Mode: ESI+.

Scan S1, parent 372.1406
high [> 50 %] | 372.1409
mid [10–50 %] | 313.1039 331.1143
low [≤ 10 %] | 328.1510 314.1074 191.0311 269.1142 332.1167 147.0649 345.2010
Likely formula C18H23NO6 ([M+Na]+, ion C18H23NNaO6+). Retention time: 3.5 min.
Annotated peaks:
  m/z 372.1409 precursor
  m/z 331.1143 C16H20NaO6+ (loss of C2H3N)
  m/z 328.1510 C17H23NNaO4+ (loss of CO2)
  m/z 313.1039 C16H18NaO5+ (loss of C2H5NO)
  m/z 269.1142 C15H18NaO3+ (loss of C3H5NO3)
  m/z 191.0311 C8H8NaO4+ (loss of C10H15NO2)

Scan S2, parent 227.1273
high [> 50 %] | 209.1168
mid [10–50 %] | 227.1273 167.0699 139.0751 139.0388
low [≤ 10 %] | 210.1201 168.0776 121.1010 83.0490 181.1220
Level 3: related to the [M+H]+ ion of (3,5-dimethoxyphenyl)methan-1-ol, COc1cc(CO)cc(OC)c1, with +C3H6O (+58.0419 Da). Ion C12H19O4+, neutral C12H18O4. The formula is firmer than the structure. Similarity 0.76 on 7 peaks. Retention time: 3.6 min.
Annotated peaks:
  m/z 227.1273 precursor
  m/z 209.1168 C12H17O3+ (loss of H2O)
  m/z 181.1220 C11H17O2+ (loss of CH2O2)
  m/z 139.0751 C8H11O2+ (loss of C4H8O2)

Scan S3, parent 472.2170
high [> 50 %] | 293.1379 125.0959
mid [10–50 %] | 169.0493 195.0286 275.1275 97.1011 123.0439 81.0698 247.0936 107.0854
Likely formula C22H30O10 ([M+NH4]+, ion C22H34NO10+). Likely class: Organooxygen compounds. Retention time: 3.7 min.
Annotated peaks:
  m/z 293.1379 C16H21O5+ (loss of C6H13NO5)
  m/z 275.1275 C16H19O4+ (loss of C6H15NO6)
  m/z 195.0286 C9H7O5+
  m/z 169.0493 C8H9O4+
  m/z 125.0959 C8H13O+
  m/z 123.0439 C7H7O2+
  m/z 107.0854 C8H11+
  m/z 97.1011 C7H13+
  m/z 81.0698 C6H9+

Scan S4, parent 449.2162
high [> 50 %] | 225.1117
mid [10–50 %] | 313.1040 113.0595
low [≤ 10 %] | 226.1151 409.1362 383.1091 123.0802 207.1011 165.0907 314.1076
The ion is C24H33O8+. Retention time: 3.7 min.
Annotated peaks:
  m/z 225.1117 C12H17O4+
  m/z 207.1011 C12H15O3+
  m/z 165.0907 C10H13O2+
  m/z 123.0802 C8H11O+
  m/z 113.0595 C6H9O2+

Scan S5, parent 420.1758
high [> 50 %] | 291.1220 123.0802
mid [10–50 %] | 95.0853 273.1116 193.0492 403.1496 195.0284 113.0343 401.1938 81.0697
The ion is C20H26N3O7+. Retention time: 3.7 min.
Annotated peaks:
  m/z 403.1496 C20H23N2O7+ (loss of NH3)
  m/z 291.1220 C16H19O5+ (loss of C4H7N3O2)
  m/z 273.1116 C16H17O4+ (loss of C4H9N3O3)
  m/z 195.0284 C9H7O5+
  m/z 193.0492 C10H9O4+
  m/z 123.0802 C8H11O+
  m/z 113.0343 C4H5N2O2+
  m/z 95.0853 C7H11+
  m/z 81.0697 C6H9+

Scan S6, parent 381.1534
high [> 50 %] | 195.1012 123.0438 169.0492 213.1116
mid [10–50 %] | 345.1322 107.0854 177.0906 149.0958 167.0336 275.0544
Likely formula C19H24O8 ([M+H]+, ion C19H25O8+). Retention time: 3.8 min.
Annotated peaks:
  m/z 345.1322 C19H21O6+ (loss of 2 H2O)
  m/z 213.1116 C11H17O4+ (loss of C8H8O4)
  m/z 195.1012 C11H15O3+ (loss of C8H10O5)
  m/z 177.0906 C11H13O2+
  m/z 169.0492 C8H9O4+
  m/z 167.0336 C8H7O4+
  m/z 149.0958 C10H13O+
  m/z 123.0438 C7H7O2+
  m/z 107.0854 C8H11+

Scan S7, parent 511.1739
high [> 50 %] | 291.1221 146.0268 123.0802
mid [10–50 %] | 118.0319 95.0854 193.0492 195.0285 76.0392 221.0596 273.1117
Likely formula C23H30N2O9S ([M+H]+, ion C23H31N2O9S+). Retention time: 3.8 min.
Structure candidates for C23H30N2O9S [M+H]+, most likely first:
  0.22 CC(=O)NC(CSC1CCCC(C)OC(=O)Cc2cc(O)cc(O)c2C(=O)C1)C(=O)NCC(=O)O (in silico)
  0.78 something else
Annotated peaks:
  m/z 291.1221 C16H19O5+
  m/z 195.0285 C9H7O5+
  m/z 193.0492 C10H9O4+
  m/z 146.0268 C5H8NO2S+
  m/z 123.0802 C8H11O+
  m/z 118.0319 C4H8NOS+
  m/z 95.0854 C7H11+
  m/z 76.0392 C2H6NO2+

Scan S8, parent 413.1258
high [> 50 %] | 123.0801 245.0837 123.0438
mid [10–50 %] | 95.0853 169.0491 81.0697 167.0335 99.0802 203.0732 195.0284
Likely formula C19H24O8S ([M+H]+, ion C19H25O8S+). Retention time: 3.8 min.
Structure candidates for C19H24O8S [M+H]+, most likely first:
  0.24 Sumalarin C, CC1CCCC(SCC(O)C(=O)O)CC(=O)c2c(O)cc(O)cc2CC(=O)O1
  0.76 something else
Annotated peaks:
  m/z 245.0837 C11H17O4S+ (loss of C8H8O4)
  m/z 203.0732 C9H15O3S+
  m/z 195.0284 C9H7O5+
  m/z 169.0491 C8H9O4+
  m/z 167.0335 C8H7O4+
  m/z 123.0801 C8H11O+
  m/z 123.0438 C7H7O2+
  m/z 99.0802 C6H11O+
  m/z 95.0853 C7H11+
  m/z 81.0697 C6H9+

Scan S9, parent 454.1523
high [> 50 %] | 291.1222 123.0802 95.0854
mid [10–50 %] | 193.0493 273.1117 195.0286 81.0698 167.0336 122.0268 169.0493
Likely formula C21H27NO8S ([M+H]+, ion C21H28NO8S+). Retention time: 3.9 min.
Structure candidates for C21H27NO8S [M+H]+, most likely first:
  0.20 CC(=O)NC(CSC1CCCC(C)OC(=O)Cc2cc(O)cc(O)c2C(=O)C1)C(=O)O (in silico)
  0.80 something else
Annotated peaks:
  m/z 291.1222 C16H19O5+ (loss of C5H9NO3S)
  m/z 273.1117 C16H17O4+ (loss of C5H11NO4S)
  m/z 195.0286 C9H7O5+
  m/z 193.0493 C10H9O4+
  m/z 169.0493 C8H9O4+
  m/z 167.0336 C8H7O4+
  m/z 123.0802 C8H11O+
  m/z 122.0268 C3H8NO2S+
  m/z 95.0854 C7H11+
  m/z 81.0698 C6H9+

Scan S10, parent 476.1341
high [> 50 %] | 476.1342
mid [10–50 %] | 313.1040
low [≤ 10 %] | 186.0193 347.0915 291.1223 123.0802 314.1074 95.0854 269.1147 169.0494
Likely formula C21H27NO8S ([M+Na]+, ion C21H27NNaO8S+). Likely class: Carboxylic acids and derivatives. Retention time: 3.9 min.
Structure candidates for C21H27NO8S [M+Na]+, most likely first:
  0.16 CC(=O)NC(CSC1CCCC(C)OC(=O)Cc2cc(O)cc(O)c2C(=O)C1)C(=O)O (in silico)
  0.84 something else
Annotated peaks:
  m/z 476.1342 precursor
  m/z 347.0915 C16H20NaO5S+ (loss of C5H7NO3)
  m/z 313.1040 C16H18NaO5+ (loss of C5H9NO3S)
  m/z 269.1147 C15H18NaO3+
  m/z 186.0193 C5H9NNaO3S+
  m/z 169.0494 C8H9O4+
  m/z 123.0802 C8H11O+
  m/z 95.0854 C7H11+

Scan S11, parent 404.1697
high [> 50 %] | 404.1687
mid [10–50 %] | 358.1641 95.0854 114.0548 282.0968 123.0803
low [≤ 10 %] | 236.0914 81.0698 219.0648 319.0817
Likely formula C21H25NO7 ([M+H]+, ion C21H26NO7+). Retention time: 3.9 min.
Annotated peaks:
  m/z 404.1687 precursor
  m/z 358.1641 C20H24NO5+ (loss of CH2O2)
  m/z 319.0817 C16H15O7+ (loss of C5H11N)
  m/z 282.0968 C13H16NO6+ (loss of C8H10O)
  m/z 236.0914 C12H14NO4+ (loss of C9H12O3)
  m/z 219.0648 C12H11O4+ (loss of C9H15NO3)
  m/z 123.0803 C8H11O+
  m/z 114.0548 C5H8NO2+
  m/z 95.0854 C7H11+
  m/z 81.0698 C6H9+

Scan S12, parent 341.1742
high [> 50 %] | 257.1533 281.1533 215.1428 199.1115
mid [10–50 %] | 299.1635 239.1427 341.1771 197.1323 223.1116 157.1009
The ion is C21H25O4+. Retention time: 3.9 min.
Annotated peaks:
  m/z 341.1771 precursor
  m/z 299.1635 C19H23O3+ (loss of C2H2O)
  m/z 281.1533 C19H21O2+ (loss of C2H4O2)
  m/z 257.1533 C17H21O2+ (loss of C4H4O2)
  m/z 239.1427 C17H19O+ (loss of C4H6O3)
  m/z 223.1116 C16H15O+ (loss of C5H10O3)
  m/z 215.1428 C15H19O+ (loss of C6H6O3)
  m/z 199.1115 C14H15O+ (loss of C7H10O3)
  m/z 197.1323 C15H17+ (loss of C6H8O4)
  m/z 157.1009 C12H13+ (loss of C9H12O4)

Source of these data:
Species: Alternaria
Mass spectrometer: Q Exactive
Preparation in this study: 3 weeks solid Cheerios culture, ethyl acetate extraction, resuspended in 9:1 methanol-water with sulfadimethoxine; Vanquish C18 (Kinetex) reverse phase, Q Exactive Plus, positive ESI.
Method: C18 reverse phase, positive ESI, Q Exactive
Time: 3 weeks
Material: fungal culture extract
Extract: ethyl acetate
Project: Chemical and Genetic Fungal Diversity
Tags: LCMS, ALTERNARIA
Repository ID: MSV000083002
